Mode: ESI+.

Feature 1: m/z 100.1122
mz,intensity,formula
44.0500,999,C2H6N+
55.0543,627,C4H7+
58.0293,579,
72.9377,501,
72.0809,402,C4H10N+
55.9347,298,
69.0341,271,
83.0852,224,C6H11+
71.9292,221,
100.1117,163,precursor
Which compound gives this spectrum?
Likely formula C6H13N ([M+H]+, ion C6H14N+). Confidence 0.96. Observed at 56.0 min.
Ranked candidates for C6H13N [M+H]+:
CC1CCCCN1 0.13
Cyclohexylamine, NC1CCCCC1 0.06
2,5-dimethylpyrrolidine, CC1CCC(C)N1 0.03
other 0.78

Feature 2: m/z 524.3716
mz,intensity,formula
184.0717,999,C9H12O4+•
524.3687,784,precursor
104.1064,657,C5H14NO+
506.3575,138,C26H53NO6P+
165.0211,58,
100.1106,50,
258.1065,42,
449.8442,41,
216.1200,37,
429.1560,37,
Identity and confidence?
Level 3: LPC 18:0 | C26H54NO7P | [M+H]+. The spectrum gives chain length, not branching or attachment site. Observed at 55.3 min.

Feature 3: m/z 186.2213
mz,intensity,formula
186.2207,999,precursor
130.1587,517,C8H20N+
57.0700,402,C4H9+
74.0967,288,C4H12N+
41.0390,155,C3H5+
128.1423,67,C8H18N+
45.0344,34,
145.0620,32,
96.9373,21,
114.9495,18,
Best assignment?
Composition C12H28N+; not identified further. Confidence 1.00. Observed at 54.9 min.

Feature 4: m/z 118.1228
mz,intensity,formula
44.0501,999,C2H6N+
59.0735,880,
58.0655,760,C3H8N+
72.0811,640,C4H10N+
45.0340,497,C2H5O+
100.1124,464,C6H14N+
74.0965,260,C4H12N+
118.1227,197,precursor
46.0655,95,C2H8N+
76.9333,55,
Best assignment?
Level 3: C6H15NO | [M+H]+ | N,N-Diethylethanolamine or isomer | OCCN(CC)CC. Observed at 56.5 min.

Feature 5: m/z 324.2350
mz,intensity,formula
112.0755,999,C6H10NO+
146.0632,394,C6H12NOS+
123.1161,161,C9H15+
324.2333,147,precursor
69.0698,85,C5H9+
83.0855,72,C6H11+
186.0939,41,C9H16NOS+
179.1796,38,
109.0999,36,
What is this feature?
Best ion formula, uncertain: C19H34NOS+. Confidence 0.51. Observed at 55.0 min.

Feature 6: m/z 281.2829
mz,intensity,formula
69.0697,999,C5H9+
83.0860,886,C6H11+
81.0703,643,C6H9+
95.0859,573,C7H11+
55.0548,485,C4H7+
97.1011,420,C7H13+
67.0548,319,C5H7+
57.0703,264,C4H9+
109.1012,224,C8H13+
123.1165,202,C9H15+
Identity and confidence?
Composition C19H37O+; not identified further. Confidence 1.00. Observed at 56.1 min.

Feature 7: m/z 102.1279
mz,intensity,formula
58.0655,999,C3H8N+
102.1276,579,precursor
74.0969,479,C4H12N+
46.0657,415,C2H8N+
46.0302,160,
72.0806,134,C4H10N+
74.0592,85,
73.9350,79,
41.0385,74,C3H5+
57.0694,64,C4H9+
What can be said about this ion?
Likely formula C6H15N ([M+H]+, ion C6H16N+). Confidence 0.96. Observed at 55.0 min.
Ranked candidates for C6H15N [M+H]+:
Triethylamine, CCN(CC)CC 0.47
other 0.53

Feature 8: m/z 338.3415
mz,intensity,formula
83.0856,999,C6H11+
97.1013,586,C7H13+
57.0700,441,C4H9+
95.0854,352,C7H11+
100.0757,346,C5H10NO+
338.3408,341,precursor
69.0697,336,C5H9+
109.1000,281,C8H13+
111.1166,280,C8H15+
86.0599,268,C4H8NO+
Which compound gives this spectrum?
Composition C22H44NO+; not identified further. May be an in-source fragment. Confidence 1.00. Observed at 55.3 min.

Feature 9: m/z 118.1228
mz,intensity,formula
44.0499,999,C2H6N+
59.0734,908,
58.0652,776,C3H8N+
72.0810,685,C4H10N+
45.0338,449,C2H5O+
100.1117,439,C6H14N+
118.1221,294,precursor
74.0966,256,C4H12N+
46.0647,63,C2H8N+
72.9339,53,
What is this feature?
Formula C6H15NO, ion [M+H]+. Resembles N,N-Diethylethanolamine (CCN(CC)CCO) but not peak for peak; possibly an isomer. Observed at 56.5 min.

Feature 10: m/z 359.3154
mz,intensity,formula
57.0702,999,C4H9+
71.0860,985,C5H11+
95.0860,724,C7H11+
85.1018,708,C6H13+
341.3041,588,C21H41O3+
97.1015,583,C7H13+
109.1007,354,C8H13+
81.0704,335,C6H9+
43.0550,292,
123.1156,242,C9H15+
Annotation?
Lipid MG 18:0 (C21H42O4, [M+H]+), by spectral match. Observed at 55.9 min.

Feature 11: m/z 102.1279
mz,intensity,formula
58.0655,999,C3H8N+
102.1274,684,precursor
46.0652,636,C2H8N+
74.0970,463,C4H12N+
46.0295,200,
44.0494,185,C2H6N+
73.9381,109,
57.9344,75,
57.0704,71,C4H9+
72.9357,66,
Which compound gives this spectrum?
Likely formula C6H15N ([M+H]+, ion C6H16N+). Likely class: Organonitrogen compounds. Confidence 0.96. Observed at 55.6 min.
Ranked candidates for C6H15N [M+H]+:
Triethylamine, CCN(CC)CC 0.47
other 0.53

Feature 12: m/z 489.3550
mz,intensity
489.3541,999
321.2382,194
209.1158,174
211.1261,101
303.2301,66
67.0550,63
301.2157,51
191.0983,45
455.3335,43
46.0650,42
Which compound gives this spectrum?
Not annotated. Observed at 55.8 min.

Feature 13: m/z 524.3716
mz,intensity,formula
104.1070,999,C5H14NO+
524.3701,975,precursor
184.0728,831,C5H15NO4P+
506.3561,120,
100.1134,104,
113.1298,54,
268.0939,53,C9H19NO6P+
329.1562,51,
124.9987,46,C2H6O4P+
254.1328,44,
Best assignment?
[M+H]+ of LPC 18:0, C26H54NO7P (rule-based lipid annotation). Observed at 55.2 min.

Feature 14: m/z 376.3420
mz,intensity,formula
341.3032,999,C21H41O3+
71.0854,522,C5H11+
57.0699,485,
81.0696,389,C6H9+
85.1012,387,C6H13+
83.0856,292,C6H11+
95.0850,271,C7H11+
109.1007,243,C8H13+
97.1015,239,C7H13+
267.2665,191,C18H35O+
Best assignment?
C21H42O4, [M+NH4]+: MG 18:0 or an isomer (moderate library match). The spectrum gives chain length, not branching or attachment site. Observed at 55.9 min.

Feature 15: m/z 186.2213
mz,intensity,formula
186.2204,999,precursor
130.1588,498,C8H20N+
57.0704,287,C4H9+
41.0392,135,C3H5+
74.0974,134,
114.9864,25,
130.9790,22,
100.9360,20,
What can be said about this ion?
Composition C12H28N+; not identified further. Likely class: Organonitrogen compounds. Confidence 1.00. Observed at 55.5 min.

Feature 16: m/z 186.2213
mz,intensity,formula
186.2207,999,precursor
130.1587,590,C8H20N+
57.0699,299,C4H9+
74.0965,211,C4H12N+
41.0394,138,C3H5+
128.1432,30,C8H18N+
55.0541,27,C4H7+
112.9697,26,
43.0541,25,C3H7+
85.0285,21,
Annotation?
Composition C12H28N+; not identified further. Confidence 1.00. Observed at 54.9 min.

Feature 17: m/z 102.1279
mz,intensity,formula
58.0650,999,C3H8N+
102.1274,529,precursor
74.0968,475,C4H12N+
46.0658,416,C2H8N+
72.0802,170,C4H10N+
46.0280,161,
41.0395,158,C3H5+
44.0499,120,C2H6N+
67.9345,75,
57.0698,60,C4H9+
Which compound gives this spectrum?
Likely formula C6H15N ([M+H]+, ion C6H16N+). Confidence 0.97. Observed at 56.2 min.
Ranked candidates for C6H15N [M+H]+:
Triethylamine, CCN(CC)CC 0.47
other 0.53

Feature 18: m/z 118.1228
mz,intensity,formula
44.0501,999,C2H6N+
100.1123,897,C6H14N+
59.0732,892,
72.0811,768,C4H10N+
58.0653,597,C3H8N+
45.0343,515,C2H5O+
74.0967,471,C4H12N+
118.1226,298,precursor
46.0653,120,C2H8N+
70.0645,56,C4H8N+
Identity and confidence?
Level 2: N,N-Diethylethanolamine | C6H15NO | [M+H]+ | CCN(CC)CCO. Observed at 55.4 min.

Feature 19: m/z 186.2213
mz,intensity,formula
186.2205,999,precursor
130.1580,544,C8H20N+
57.0700,389,C4H9+
74.0966,245,C4H12N+
41.0388,131,C3H5+
128.1432,52,C8H18N+
72.0817,40,
85.9377,27,
109.9672,24,
144.0570,20,
What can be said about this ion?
Composition C12H28N+; not identified further. Confidence 1.00. Observed at 56.0 min.

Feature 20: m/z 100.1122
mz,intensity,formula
55.0543,999,C4H7+
44.0502,880,C2H6N+
58.0293,858,
72.0811,459,C4H10N+
71.9290,308,
100.1112,278,precursor
72.9372,203,
41.0390,126,C3H5+
70.0650,90,C4H8N+
55.9346,73,
What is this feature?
Likely formula C6H13N ([M+H]+, ion C6H14N+). Confidence 0.97. Observed at 56.4 min.
Ranked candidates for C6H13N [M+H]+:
CC1CCCCN1 0.13
Cyclohexylamine, NC1CCCCC1 0.06
2,5-dimethylpyrrolidine, CC1CCC(C)N1 0.03
other 0.78

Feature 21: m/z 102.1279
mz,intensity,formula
58.0652,999,C3H8N+
102.1281,656,precursor
74.0964,422,C4H12N+
46.0652,399,C2H8N+
44.0496,205,C2H6N+
41.0386,105,C3H5+
56.0501,91,
57.9349,90,
57.0697,75,C4H9+
84.9378,72,
Identity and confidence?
Likely formula C6H15N ([M+H]+, ion C6H16N+). Likely class: Organonitrogen compounds. Confidence 0.97. Observed at 56.2 min.
Ranked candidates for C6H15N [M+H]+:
Triethylamine, CCN(CC)CC 0.47
other 0.53

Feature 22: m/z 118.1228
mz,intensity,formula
44.0500,999,C2H6N+
59.0731,759,
72.0812,743,C4H10N+
58.0657,625,C3H8N+
100.1121,360,C6H14N+
45.0343,358,C2H5O+
74.0965,224,C4H12N+
118.1223,185,precursor
46.0658,78,C2H8N+
68.9421,34,
What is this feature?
C6H15NO, seen as [M+H]+. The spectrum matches N,N-Diethylethanolamine, CCN(CC)CCO (MSI level 2). Observed at 56.0 min.

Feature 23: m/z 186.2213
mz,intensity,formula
186.2207,999,precursor
130.1591,392,C8H20N+
57.0700,350,C4H9+
74.0969,307,C4H12N+
41.0389,57,C3H5+
128.1404,32,
86.0969,24,C5H12N+
79.0549,22,
96.9374,20,
158.9738,17,
What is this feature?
Composition C12H28N+; not identified further. Confidence 1.00. Observed at 55.5 min.

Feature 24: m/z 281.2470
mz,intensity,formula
69.0697,999,C5H9+
57.0701,878,C4H9+
67.0540,741,C5H7+
55.0540,570,C4H7+
97.1006,555,C7H13+
109.1000,515,C8H13+
81.0688,513,C6H9+
95.0830,487,
71.0860,481,C5H11+
43.0542,331,C3H7+
What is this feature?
Composition C18H33O2+; not identified further. Confidence 1.00. Observed at 55.9 min.

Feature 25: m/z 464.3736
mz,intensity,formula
223.1682,999,C14H23O2+
163.1471,789,C12H19+
205.1579,706,C14H21O+
411.3232,494,C28H43O2+
153.0895,400,
187.1471,398,C14H19+
95.0855,353,C7H11+
149.0957,335,C10H13O+
447.3451,298,C28H47O4+
167.1063,282,C10H15O2+
What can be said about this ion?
Best ion formula, uncertain: C28H50NO4+. Confidence 0.89. Observed at 55.9 min.

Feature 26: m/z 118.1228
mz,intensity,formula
44.0501,999,C2H6N+
72.0810,785,C4H10N+
58.0653,763,C3H8N+
59.0732,715,
45.0340,421,C2H5O+
118.1224,368,precursor
100.1119,352,C6H14N+
74.0968,121,C4H12N+
46.0653,92,C2H8N+
67.9353,51,
Annotation?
C6H15NO, [M+H]+: N,N-Diethylethanolamine or an isomer (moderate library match). N(CC)(CC)CCO. Observed at 56.0 min.

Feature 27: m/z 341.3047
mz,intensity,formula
57.0697,999,C4H9+
341.3041,485,precursor
43.0542,376,C3H7+
71.0847,367,C5H11+
57.0345,361,
81.0689,310,C6H9+
109.1004,265,C8H13+
123.1167,213,C9H15+
83.0856,192,C6H11+
97.0630,161,
Identity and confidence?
Composition C21H41O3+; not identified further. Likely class: Glycerolipids. Confidence 1.00. Observed at 55.9 min.

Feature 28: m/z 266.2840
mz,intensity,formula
55.0543,999,C4H7+
69.0703,794,C5H9+
266.2837,769,precursor
57.0698,766,C4H9+
95.0853,741,C7H11+
81.0701,724,C6H9+
109.1013,627,C8H13+
67.0547,562,C5H7+
97.1012,362,C7H13+
159.8739,222,
Which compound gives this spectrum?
Composition C18H36N+; not identified further. Confidence 1.00. Observed at 56.2 min.

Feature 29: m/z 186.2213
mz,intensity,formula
186.2207,999,precursor
130.1588,440,C8H20N+
74.0964,407,C4H12N+
57.0703,284,C4H9+
41.0393,123,C3H5+
128.1416,36,
72.0811,19,C4H10N+
55.0545,18,C4H7+
86.0940,16,
51.9402,14,
Which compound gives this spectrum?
Composition C12H28N+; not identified further. Confidence 1.00. Observed at 56.0 min.

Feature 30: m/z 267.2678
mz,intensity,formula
95.0851,999,C7H11+
57.0702,457,C4H9+
81.0697,384,C6H9+
43.0178,349,C2H3O+
109.1000,345,C8H13+
83.0848,329,C6H11+
67.0540,314,C5H7+
55.0543,294,C4H7+
97.1011,232,C7H13+
69.0702,209,C5H9+
Identity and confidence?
Composition C18H35O+; not identified further. Likely class: Fatty Acyls. Confidence 1.00. Observed at 56.0 min.

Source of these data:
Source: Homo sapiens
MS platform: 6545 Q-TOF LC/MS
Study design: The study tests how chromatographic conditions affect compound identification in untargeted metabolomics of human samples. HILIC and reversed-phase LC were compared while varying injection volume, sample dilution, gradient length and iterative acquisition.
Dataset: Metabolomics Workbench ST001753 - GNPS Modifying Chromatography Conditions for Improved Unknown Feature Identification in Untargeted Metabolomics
